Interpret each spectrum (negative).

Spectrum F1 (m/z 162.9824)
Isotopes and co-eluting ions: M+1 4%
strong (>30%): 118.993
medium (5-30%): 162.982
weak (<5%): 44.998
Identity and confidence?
Best structure, with high confidence: PFPrA, O=C(O)C(F)(F)C(F)(F)F (C3HF5O2, [M-H]-). Confidence 0.93. Observed at 205 s. Collision energy 40.
Structure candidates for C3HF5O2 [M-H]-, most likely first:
PFPrA, O=C(O)C(F)(F)C(F)(F)F, p=0.93
not listed, p=0.07

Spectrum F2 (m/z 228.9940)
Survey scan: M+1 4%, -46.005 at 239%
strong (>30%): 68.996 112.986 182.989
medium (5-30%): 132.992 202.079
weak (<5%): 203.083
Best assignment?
Composition C4H3F6O4-; not identified further. Class: Organooxygen compounds. Confidence 0.99. Observed at 199 s. Collision energy 40.

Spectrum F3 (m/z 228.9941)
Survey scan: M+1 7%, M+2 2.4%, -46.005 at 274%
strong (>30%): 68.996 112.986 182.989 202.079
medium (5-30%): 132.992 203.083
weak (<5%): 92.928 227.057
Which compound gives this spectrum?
Composition C4H3F6O4-; not identified further. Class: Organooxygen compounds. Confidence 0.98. Observed at 212 s. Collision energy 40.

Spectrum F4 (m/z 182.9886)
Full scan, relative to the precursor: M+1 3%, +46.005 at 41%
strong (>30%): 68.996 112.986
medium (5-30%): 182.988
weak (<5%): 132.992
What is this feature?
Composition C3HF6O2-; not identified further. Class: Organooxygen compounds. Confidence 1.00. Observed at 212 s. Collision energy 40.

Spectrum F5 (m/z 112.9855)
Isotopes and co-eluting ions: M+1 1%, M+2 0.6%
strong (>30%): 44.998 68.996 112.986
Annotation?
Composition C2F3O2-; not identified further. Class: Carboxylic acids and derivatives. May be an in-source fragment. Confidence 0.98. Observed at 198 s. Collision energy 40.

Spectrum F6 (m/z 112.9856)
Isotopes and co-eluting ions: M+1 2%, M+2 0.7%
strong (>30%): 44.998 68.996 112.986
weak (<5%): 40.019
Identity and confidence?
Composition C2F3O2-; not identified further. Class: Carboxylic acids and derivatives. May be an in-source fragment. Confidence 0.98. Observed at 211 s. Collision energy 40.

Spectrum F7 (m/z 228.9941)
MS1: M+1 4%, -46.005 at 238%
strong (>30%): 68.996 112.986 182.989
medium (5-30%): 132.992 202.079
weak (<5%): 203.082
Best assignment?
Composition C4H3F6O4-; not identified further. Class: Organooxygen compounds. Confidence 0.98. Observed at 206 s. Collision energy 40.

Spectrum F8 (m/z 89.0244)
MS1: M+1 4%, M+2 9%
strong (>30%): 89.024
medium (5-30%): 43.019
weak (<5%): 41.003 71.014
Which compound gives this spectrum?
Composition C3H5O3-; not identified further. Confidence 1.00. Observed at 201 s. Collision energy 40.

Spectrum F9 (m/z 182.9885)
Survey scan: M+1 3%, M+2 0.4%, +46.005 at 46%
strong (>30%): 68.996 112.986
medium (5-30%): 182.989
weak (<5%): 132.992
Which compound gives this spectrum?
Composition C3HF6O2-; not identified further. Confidence 0.92. Observed at 196 s. Collision energy 40.

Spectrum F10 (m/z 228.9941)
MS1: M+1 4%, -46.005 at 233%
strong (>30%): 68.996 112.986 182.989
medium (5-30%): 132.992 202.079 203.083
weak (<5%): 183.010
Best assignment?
Composition C4H3F6O4-; not identified further. Class: Organooxygen compounds. Confidence 0.98. Observed at 209 s. Collision energy 40.

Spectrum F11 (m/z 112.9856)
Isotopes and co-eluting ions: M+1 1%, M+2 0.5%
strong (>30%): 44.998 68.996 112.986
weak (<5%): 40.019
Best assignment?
Composition C2F3O2-; not identified further. Class: Carboxylic acids and derivatives. May be an in-source fragment. Confidence 0.98. Observed at 205 s. Collision energy 40.

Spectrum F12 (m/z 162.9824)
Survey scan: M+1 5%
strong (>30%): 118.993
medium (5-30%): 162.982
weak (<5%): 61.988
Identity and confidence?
Best structure, with high confidence: PFPrA, O=C(O)C(F)(F)C(F)(F)F (C3HF5O2, [M-H]-). Confidence 0.93. Observed at 211 s. Collision energy 40.
Structure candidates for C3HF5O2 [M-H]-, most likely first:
PFPrA, O=C(O)C(F)(F)C(F)(F)F, p=0.93
not listed, p=0.07

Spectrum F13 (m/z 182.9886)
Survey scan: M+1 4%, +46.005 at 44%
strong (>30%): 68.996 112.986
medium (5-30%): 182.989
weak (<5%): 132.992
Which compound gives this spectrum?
Composition C3HF6O2-; not identified further. Confidence 0.92. Observed at 202 s. Collision energy 40.

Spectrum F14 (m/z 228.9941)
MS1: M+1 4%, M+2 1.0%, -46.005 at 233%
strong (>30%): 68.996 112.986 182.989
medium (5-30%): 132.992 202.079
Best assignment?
Composition C4H3F6O4-; not identified further. Class: Organooxygen compounds. Confidence 0.99. Observed at 196 s. Collision energy 40.

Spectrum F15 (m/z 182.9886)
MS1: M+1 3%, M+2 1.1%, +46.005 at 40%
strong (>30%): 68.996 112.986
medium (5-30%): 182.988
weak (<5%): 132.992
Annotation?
Composition C3HF6O2-; not identified further. Confidence 0.95. Observed at 209 s. Collision energy 40.

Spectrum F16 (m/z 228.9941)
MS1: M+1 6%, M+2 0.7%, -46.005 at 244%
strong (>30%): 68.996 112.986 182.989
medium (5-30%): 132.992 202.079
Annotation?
Composition C4H3F6O4-; not identified further. Class: Organooxygen compounds. Confidence 0.99. Observed at 203 s. Collision energy 40.

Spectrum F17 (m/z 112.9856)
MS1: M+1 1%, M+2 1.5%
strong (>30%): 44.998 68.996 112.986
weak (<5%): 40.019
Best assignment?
Composition C2F3O2-; not identified further. Class: Carboxylic acids and derivatives. May be an in-source fragment. Confidence 0.98. Observed at 215 s. Collision energy 40.

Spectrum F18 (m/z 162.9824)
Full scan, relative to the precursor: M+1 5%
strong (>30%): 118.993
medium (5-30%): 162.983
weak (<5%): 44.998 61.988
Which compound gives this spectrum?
Best structure, with high confidence: PFPrA, O=C(O)C(F)(F)C(F)(F)F (C3HF5O2, [M-H]-). Confidence 0.93. Observed at 198 s. Collision energy 40.
Structure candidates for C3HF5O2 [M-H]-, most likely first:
PFPrA, O=C(O)C(F)(F)C(F)(F)F, p=0.93
not listed, p=0.07

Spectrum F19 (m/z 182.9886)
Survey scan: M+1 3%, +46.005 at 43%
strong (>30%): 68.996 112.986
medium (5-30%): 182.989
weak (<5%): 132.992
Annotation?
Composition C3HF6O2-; not identified further. Confidence 0.92. Observed at 199 s. Collision energy 40.

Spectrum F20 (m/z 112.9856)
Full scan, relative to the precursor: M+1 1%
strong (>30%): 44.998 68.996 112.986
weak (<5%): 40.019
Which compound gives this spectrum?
Composition C2F3O2-; not identified further. Class: Carboxylic acids and derivatives. May be an in-source fragment. Confidence 0.98. Observed at 195 s. Collision energy 40.

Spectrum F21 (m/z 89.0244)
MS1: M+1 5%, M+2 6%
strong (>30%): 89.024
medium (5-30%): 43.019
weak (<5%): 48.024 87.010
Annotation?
Composition C3H5O3-; not identified further. Confidence 1.00. Observed at 212 s. Collision energy 40.

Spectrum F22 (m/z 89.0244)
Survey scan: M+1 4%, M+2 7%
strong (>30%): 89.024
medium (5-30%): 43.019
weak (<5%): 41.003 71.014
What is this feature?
Composition C3H5O3-; not identified further. Confidence 1.00. Observed at 198 s. Collision energy 40.

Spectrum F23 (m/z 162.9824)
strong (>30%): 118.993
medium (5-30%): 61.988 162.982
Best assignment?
Best structure, with high confidence: PFPrA, O=C(O)C(F)(F)C(F)(F)F (C3HF5O2, [M-H]-). Confidence 0.93. Observed at 214 s. Collision energy 40.
Structure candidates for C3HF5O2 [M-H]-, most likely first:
PFPrA, O=C(O)C(F)(F)C(F)(F)F, p=0.93
not listed, p=0.07

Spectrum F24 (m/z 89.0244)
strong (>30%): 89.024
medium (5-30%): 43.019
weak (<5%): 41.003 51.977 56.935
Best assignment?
Composition C3H5O3-; not identified further. Confidence 0.99. Observed at 215 s. Collision energy 40.

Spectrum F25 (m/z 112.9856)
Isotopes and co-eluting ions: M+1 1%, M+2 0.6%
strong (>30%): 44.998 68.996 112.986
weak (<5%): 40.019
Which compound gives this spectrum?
Composition C2F3O2-; not identified further. Class: Carboxylic acids and derivatives. May be an in-source fragment. Confidence 0.98. Observed at 202 s. Collision energy 40.

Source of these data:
Acquired on: Thermo Orbitrap Exploris 240
Run type: pooled QC
This injection: chromatography: HILIC; Acquity BEH (50 mm length × 2.1 mm i.d. 1.7 µm particle size); tissue factor: Pooled Sample; material: Plant
Data set: Untargeted analysis of Gastrolobium bilobum
